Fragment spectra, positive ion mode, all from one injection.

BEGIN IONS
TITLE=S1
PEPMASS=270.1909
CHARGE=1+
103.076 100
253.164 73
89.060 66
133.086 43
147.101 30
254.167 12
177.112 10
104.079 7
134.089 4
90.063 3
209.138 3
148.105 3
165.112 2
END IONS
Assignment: C11H24O6, seen as [M+NH4]+; assigned to 2,5,8,11,14-Pentaoxahexadecan-16-ol, COCCOCCOCCOCCOCCO. Confidence 0.95. Retention 106 s.
Peaks: m/z 89.060 C4H9O2+ | m/z 103.076 C5H11O2+ from *CCOCCOC | m/z 147.101 C7H15O3+ from *CCOCCOCCOC | m/z 177.112 C8H17O4+ | m/z 253.164 C11H25O6+
Chance of each structure for C11H24O6 [M+NH4]+: 2,5,8,11,14-Pentaoxahexadecan-16-ol, COCCOCCOCCOCCOCCO: 0.95 | something else: 0.05

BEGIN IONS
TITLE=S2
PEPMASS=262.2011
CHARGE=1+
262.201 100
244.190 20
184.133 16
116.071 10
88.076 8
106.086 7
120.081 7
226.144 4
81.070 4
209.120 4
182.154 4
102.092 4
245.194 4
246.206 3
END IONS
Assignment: Ion formula C13H28NO4+; adduct and structure open. Confidence 0.98. Retention 113 s.
Peaks: m/z 81.070 C6H9+ | m/z 88.076 C4H10NO+ | m/z 102.092 C5H12NO+ | m/z 106.086 C4H12NO2+ | m/z 116.071 C5H10NO2+ | m/z 120.081 C8H10N+ | m/z 182.154 C11H20NO+ | m/z 184.133 C10H18NO2+ | m/z 244.190 C13H26NO3+ | m/z 262.201 C13H28NO4+ precursor

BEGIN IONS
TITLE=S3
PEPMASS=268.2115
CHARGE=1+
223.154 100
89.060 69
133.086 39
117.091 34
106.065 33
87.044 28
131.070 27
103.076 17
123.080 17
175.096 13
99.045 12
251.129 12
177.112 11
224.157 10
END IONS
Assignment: Ion formula C12H30NO5+; adduct and structure open. Likely class: Organooxygen compounds. Confidence 0.96. Retention 115 s.
Peaks: m/z 87.044 C4H7O2+ | m/z 89.060 C4H9O2+ | m/z 99.045 C5H7O2+ | m/z 103.076 C5H11O2+ | m/z 117.091 C6H13O2+ | m/z 123.080 C8H11O+ | m/z 131.070 C6H11O3+ | m/z 223.154 C10H23O5+

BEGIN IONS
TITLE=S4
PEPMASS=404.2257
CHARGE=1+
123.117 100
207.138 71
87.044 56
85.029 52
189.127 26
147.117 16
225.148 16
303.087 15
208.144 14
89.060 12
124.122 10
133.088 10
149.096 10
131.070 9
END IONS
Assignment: C19H34NO8+; most likely C19H30O8 as [M+NH4]+. No structure assigned. Confidence 0.95. Retention 118 s.
Peaks: m/z 85.029 C4H5O2+ | m/z 87.044 C4H7O2+ | m/z 89.060 C4H9O2+ | m/z 123.117 C9H15+ | m/z 131.070 C6H11O3+ | m/z 147.117 C11H15+ | m/z 149.096 C10H13O+ | m/z 189.127 C13H17O+ | m/z 207.138 C13H19O2+ | m/z 225.148 C13H21O3+
Chance of each structure for C19H30O8 [M+NH4]+: CC(=O)C=C(O)C1=C(C)CC(OC2OC(CO)C(O)C(O)C2O)CC1(C)C: 0.23 | CC(=O)C=CC12OC1(C)CC(OC1OC(CO)C(O)C(O)C1O)CC2(C)C: 0.08 | Sonchuionoside C, CC(=O)C=CC1=C(C)C(O)C(OC2OC(CO)C(O)C(O)C2O)CC1(C)C: 0.06 | Citroside A, CC(=O)C=C=C1C(C)(C)CC(O)CC1(C)OC1OC(CO)C(O)C(O)C1O: 0.04 | something else: 0.59

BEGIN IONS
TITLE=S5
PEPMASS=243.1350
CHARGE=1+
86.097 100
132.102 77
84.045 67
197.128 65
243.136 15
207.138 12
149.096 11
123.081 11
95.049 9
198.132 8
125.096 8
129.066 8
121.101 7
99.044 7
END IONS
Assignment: C11H19N2O4+; most likely C11H18N2O4 as [M+H]+. No structure assigned. Confidence 0.93. Retention 122 s.
Peaks: m/z 84.045 C4H6NO+ | m/z 86.097 C5H12N+ | m/z 95.049 C6H7O+ | m/z 99.044 C5H7O2+ | m/z 121.101 C9H13+ | m/z 123.081 C8H11O+ | m/z 125.096 C8H13O+ | m/z 129.066 C5H9N2O2+ | m/z 132.102 C6H14NO2+ | m/z 149.096 C10H13O+ | m/z 197.128 C10H17N2O2+ | m/z 243.136 C11H19N2O4+ precursor
Chance of each structure for C11H18N2O4 [M+H]+: Pyroglutamylleucine, CC(C)CC(NC(=O)C1CCC(=O)N1)C(=O)O: 0.13 | CC(C)CC1NC(=O)C(CCC(=O)O)NC1=O: 0.03 | something else: 0.84

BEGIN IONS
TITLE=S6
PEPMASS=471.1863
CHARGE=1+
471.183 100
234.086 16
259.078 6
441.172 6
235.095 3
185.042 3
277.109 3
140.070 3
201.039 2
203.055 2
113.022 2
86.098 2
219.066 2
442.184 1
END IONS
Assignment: Not annotated. Retention 124 s.

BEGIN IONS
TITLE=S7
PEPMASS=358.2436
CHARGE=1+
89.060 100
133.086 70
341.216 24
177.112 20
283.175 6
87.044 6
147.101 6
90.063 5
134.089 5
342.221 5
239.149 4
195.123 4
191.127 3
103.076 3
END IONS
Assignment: C15H36NO8+; most likely C15H32O8 as [M+NH4]+. No structure assigned. Confidence 0.98. Retention 126 s.
Peaks: m/z 87.044 C4H7O2+ | m/z 89.060 C4H9O2+ | m/z 147.101 C7H15O3+ | m/z 177.112 C8H17O4+ | m/z 239.149 C10H23O6+ | m/z 283.175 C12H27O7+ | m/z 341.216 C15H33O8+
Chance of each structure for C15H32O8 [M+NH4]+: COCCOCCOCCOCCOCCOCCOCCO: 0.30 | OCCCOCCOCCOCCOCCOCCOCCO: 0.19 | CC(O)COCCOCCOCCOCCOCCOCCO: 0.17 | CC(CO)OCCOCCOCCOCCOCCOCCO (in silico): 0.03 | something else: 0.31

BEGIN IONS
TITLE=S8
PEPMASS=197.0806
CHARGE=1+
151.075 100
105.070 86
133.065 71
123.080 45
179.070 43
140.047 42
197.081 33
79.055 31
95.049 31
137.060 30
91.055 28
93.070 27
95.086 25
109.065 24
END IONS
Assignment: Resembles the [M+H]+ spectrum of Hydroxyphenyllactic acid (O=C(O)C(O)Cc1ccc(O)cc1, m/z 183.0652); the precursor differs by +CH2. That gives C10H12O4 ([M+H]+). The formula is firmer than the structure. Retention 126 s.
Peaks: m/z 79.055 C6H7+ | m/z 91.055 C7H7+ | m/z 93.070 C7H9+ | m/z 95.049 C6H7O+ | m/z 95.086 C7H11+ | m/z 105.070 C8H9+ | m/z 109.065 C7H9O+ | m/z 123.080 C8H11O+ | m/z 133.065 C9H9O+ | m/z 137.060 C8H9O2+ | m/z 151.075 C9H11O2+ | m/z 179.070 C10H11O3+ | m/z 197.081 C10H13O4+ precursor

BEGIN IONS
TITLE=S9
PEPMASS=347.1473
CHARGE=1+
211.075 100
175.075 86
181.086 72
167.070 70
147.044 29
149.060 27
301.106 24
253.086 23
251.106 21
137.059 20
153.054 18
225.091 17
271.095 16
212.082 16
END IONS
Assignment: C19H23O6+; most likely C19H22O6 as [M+H]+. No structure assigned. Confidence 0.91. Retention 127 s.
Peaks: m/z 137.059 C8H9O2+ | m/z 147.044 C9H7O2+ | m/z 149.060 C9H9O2+ | m/z 153.054 C8H9O3+ | m/z 167.070 C9H11O3+ | m/z 175.075 C11H11O2+ | m/z 181.086 C10H13O3+ | m/z 211.075 C14H11O2+ | m/z 225.091 C15H13O2+ | m/z 251.106 C17H15O2+ | m/z 253.086 C16H13O3+

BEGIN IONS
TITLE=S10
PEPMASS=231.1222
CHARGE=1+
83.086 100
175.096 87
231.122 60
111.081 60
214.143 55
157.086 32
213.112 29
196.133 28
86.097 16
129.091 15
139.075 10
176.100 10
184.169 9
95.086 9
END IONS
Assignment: Formula only (level 4): C11H18O5, [M+H]+. Retention 130 s.
Peaks: m/z 83.086 C6H11+ | m/z 95.086 C7H11+ | m/z 111.081 C7H11O+ | m/z 129.091 C7H13O2+ | m/z 139.075 C8H11O2+ | m/z 157.086 C8H13O3+ | m/z 175.096 C8H15O4+ | m/z 213.112 C11H17O4+ | m/z 231.122 C11H19O5+ precursor

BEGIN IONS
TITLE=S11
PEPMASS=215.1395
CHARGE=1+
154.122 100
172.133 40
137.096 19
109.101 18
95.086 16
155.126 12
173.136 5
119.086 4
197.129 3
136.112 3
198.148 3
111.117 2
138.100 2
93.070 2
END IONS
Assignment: C10H19N2O3+; most likely C10H18N2O3 as [M+H]+. No structure assigned. Confidence 0.95. Retention 135 s.
Peaks: m/z 95.086 C7H11+ | m/z 109.101 C8H13+ | m/z 119.086 C9H11+ | m/z 137.096 C9H13O+ | m/z 154.122 C9H16NO+ | m/z 172.133 C9H18NO2+
Chance of each structure for C10H18N2O3 [M+H]+: Dethiobiotin, CC1NC(=O)NC1CCCCCC(=O)O: 0.39 | 2-[1-[(carbamoylamino)methyl]cyclohexyl]acetic acid, NC(=O)NCC1(CC(=O)O)CCCCC1: 0.04 | something else: 0.57

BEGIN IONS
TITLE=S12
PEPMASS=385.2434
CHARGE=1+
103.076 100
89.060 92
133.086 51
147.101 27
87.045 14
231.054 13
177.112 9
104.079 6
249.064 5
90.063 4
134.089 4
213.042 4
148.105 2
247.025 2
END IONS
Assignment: Ion formula C17H37O9+; adduct and structure open. Confidence 1.00. Retention 139 s.
Peaks: m/z 87.045 C4H7O2+ | m/z 89.060 C4H9O2+ | m/z 103.076 C5H11O2+ | m/z 147.101 C7H15O3+ | m/z 177.112 C8H17O4+

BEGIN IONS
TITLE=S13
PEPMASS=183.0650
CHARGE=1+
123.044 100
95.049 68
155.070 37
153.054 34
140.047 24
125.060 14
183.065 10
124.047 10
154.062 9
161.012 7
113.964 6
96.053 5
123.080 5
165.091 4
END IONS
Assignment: C9H11O4+; most likely C9H10O4 as [M+H]+. No structure assigned. Confidence 0.98. Retention 140 s.
Peaks: m/z 95.049 C6H7O+ | m/z 123.044 C7H7O2+ | m/z 125.060 C7H9O2+ | m/z 140.047 C7H8O3+• | m/z 153.054 C8H9O3+ | m/z 155.070 C8H11O3+ | m/z 183.065 C9H11O4+ precursor
Chance of each structure for C9H10O4 [M+H]+: Syringaldehyde, COc1cc(C=O)cc(OC)c1O: 0.29 | 5-hydroxy-2,4-dimethoxybenzaldehyde, COc1cc(OC)c(C=O)cc1O: 0.03 | 4-hydroxy-2,5-dimethoxybenzaldehyde, COc1cc(C=O)c(OC)cc1O: 0.03 | something else: 0.65

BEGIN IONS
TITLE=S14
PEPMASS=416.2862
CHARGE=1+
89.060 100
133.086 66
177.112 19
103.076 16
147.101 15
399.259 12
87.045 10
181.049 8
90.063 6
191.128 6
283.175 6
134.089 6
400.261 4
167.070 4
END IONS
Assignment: C18H42NO9+; most likely C18H38O9 as [M+NH4]+. No structure assigned. Confidence 0.98. Retention 147 s.
Peaks: m/z 87.045 C4H7O2+ | m/z 89.060 C4H9O2+ | m/z 103.076 C5H11O2+ | m/z 147.101 C7H15O3+ | m/z 167.070 C9H11O3+ | m/z 177.112 C8H17O4+ | m/z 181.049 C9H9O4+ | m/z 191.128 C9H19O4+ | m/z 283.175 C12H27O7+ | m/z 399.259 C18H39O9+
Chance of each structure for C18H38O9 [M+NH4]+: CC(O)COC(C)COCCOCCOCCOCCOCCOCCO (in silico): 0.13 | COCCOCCOCCOCCOCCOCCOCCOCCCO: 0.05 | COCCOCCOCCOCCOCCOCCOCCOCCOC: 0.05 | CC(CO)OCC(C)OCCOCCOCCOCCOCCOCCO (in silico): 0.03 | something else: 0.74

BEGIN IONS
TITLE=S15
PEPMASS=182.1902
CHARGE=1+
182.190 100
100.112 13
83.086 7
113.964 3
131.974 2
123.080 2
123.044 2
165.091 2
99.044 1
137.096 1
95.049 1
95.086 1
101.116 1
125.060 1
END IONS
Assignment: Ion formula C12H24N+; adduct and structure open. Confidence 1.00. Retention 148 s.
Peaks: m/z 83.086 C6H11+ | m/z 95.086 C7H11+ | m/z 100.112 C6H14N+ | m/z 182.190 C12H24N+ precursor

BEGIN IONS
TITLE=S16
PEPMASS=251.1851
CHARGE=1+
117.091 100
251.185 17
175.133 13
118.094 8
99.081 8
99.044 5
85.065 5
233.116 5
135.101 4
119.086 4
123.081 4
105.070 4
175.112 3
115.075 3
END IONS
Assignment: C12H27O5+; most likely C12H26O5 as [M+H]+. No structure assigned. Confidence 0.99. Retention 148 s.
Peaks: m/z 85.065 C5H9O+ | m/z 99.044 C5H7O2+ | m/z 99.081 C6H11O+ | m/z 117.091 C6H13O2+ | m/z 135.101 C6H15O3+ | m/z 175.133 C9H19O3+ | m/z 251.185 C12H27O5+ precursor

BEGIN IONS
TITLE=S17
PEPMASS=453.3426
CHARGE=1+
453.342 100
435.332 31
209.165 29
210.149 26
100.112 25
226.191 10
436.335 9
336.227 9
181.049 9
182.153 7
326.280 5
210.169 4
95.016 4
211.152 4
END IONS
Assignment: Ion formula C24H45N4O4+; adduct and structure open. Confidence 1.00. Retention 149 s.
Peaks: m/z 100.112 C6H14N+ | m/z 181.049 C9H9O4+ | m/z 182.153 C11H20NO+ | m/z 209.165 C12H21N2O+ | m/z 210.149 C12H20NO2+ | m/z 226.191 C12H24N3O+ | m/z 326.280 C18H36N3O2+ | m/z 435.332 C24H43N4O3+ | m/z 453.342 C24H45N4O4+ precursor

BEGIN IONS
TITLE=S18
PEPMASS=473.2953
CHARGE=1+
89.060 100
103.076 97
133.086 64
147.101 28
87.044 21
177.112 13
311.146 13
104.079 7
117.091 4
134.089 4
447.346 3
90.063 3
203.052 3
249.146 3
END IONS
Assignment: Ion formula C21H45O11+; adduct and structure open. Confidence 1.00. Retention 152 s.
Peaks: m/z 87.044 C4H7O2+ | m/z 89.060 C4H9O2+ | m/z 103.076 C5H11O2+ | m/z 147.101 C7H15O3+ | m/z 177.112 C8H17O4+

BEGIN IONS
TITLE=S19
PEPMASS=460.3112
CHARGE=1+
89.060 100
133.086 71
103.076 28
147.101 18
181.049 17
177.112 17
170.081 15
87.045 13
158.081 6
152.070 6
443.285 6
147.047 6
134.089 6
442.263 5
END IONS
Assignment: C20H46NO10+; most likely C20H42O10 as [M+NH4]+. No structure assigned. Likely class: Organooxygen compounds. Confidence 0.96. Retention 154 s.
Peaks: m/z 87.045 C4H7O2+ | m/z 89.060 C4H9O2+ | m/z 103.076 C5H11O2+ | m/z 147.101 C7H15O3+ | m/z 152.070 C8H10NO2+ | m/z 158.081 C7H12NO3+ | m/z 170.081 C8H12NO3+ | m/z 177.112 C8H17O4+ | m/z 181.049 C9H9O4+ | m/z 443.285 C20H43O10+
Chance of each structure for C20H42O10 [M+NH4]+: CC(O)COC(C)COCCOCCOCCOCCOCCOCCOCCO (in silico): 0.09 | CC(CO)OCC(C)OCCOCCOCCOCCOCCOCCOCCO (in silico): 0.06 | something else: 0.85

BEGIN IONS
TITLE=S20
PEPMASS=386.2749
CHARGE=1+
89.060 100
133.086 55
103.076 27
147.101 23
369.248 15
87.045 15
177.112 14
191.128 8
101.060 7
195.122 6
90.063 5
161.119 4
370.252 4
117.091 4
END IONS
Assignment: C17H40NO8+; most likely C17H36O8 as [M+NH4]+. No structure assigned. Likely class: Organooxygen compounds. Confidence 0.94. Retention 154 s.
Peaks: m/z 87.045 C4H7O2+ | m/z 89.060 C4H9O2+ | m/z 101.060 C5H9O2+ | m/z 103.076 C5H11O2+ | m/z 117.091 C6H13O2+ | m/z 147.101 C7H15O3+ | m/z 177.112 C8H17O4+ | m/z 191.128 C9H19O4+ | m/z 195.122 C8H19O5+ | m/z 369.248 C17H37O8+

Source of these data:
Source given for the study: environmental samples
Acquired on: Q Exactive
Study design: Samples were analyzed by untargeted data-dependent MS/MS to profile the chemicals of the indoor habitat. The runs include blanks and a QC, and no treatment comparison is designed.
Extract: 50% ethanol swab
Material: surface swab
Setting: roommates apartment
Dataset: MS Human Habitat Group 4
Keywords: Room, floor, furniture, environment
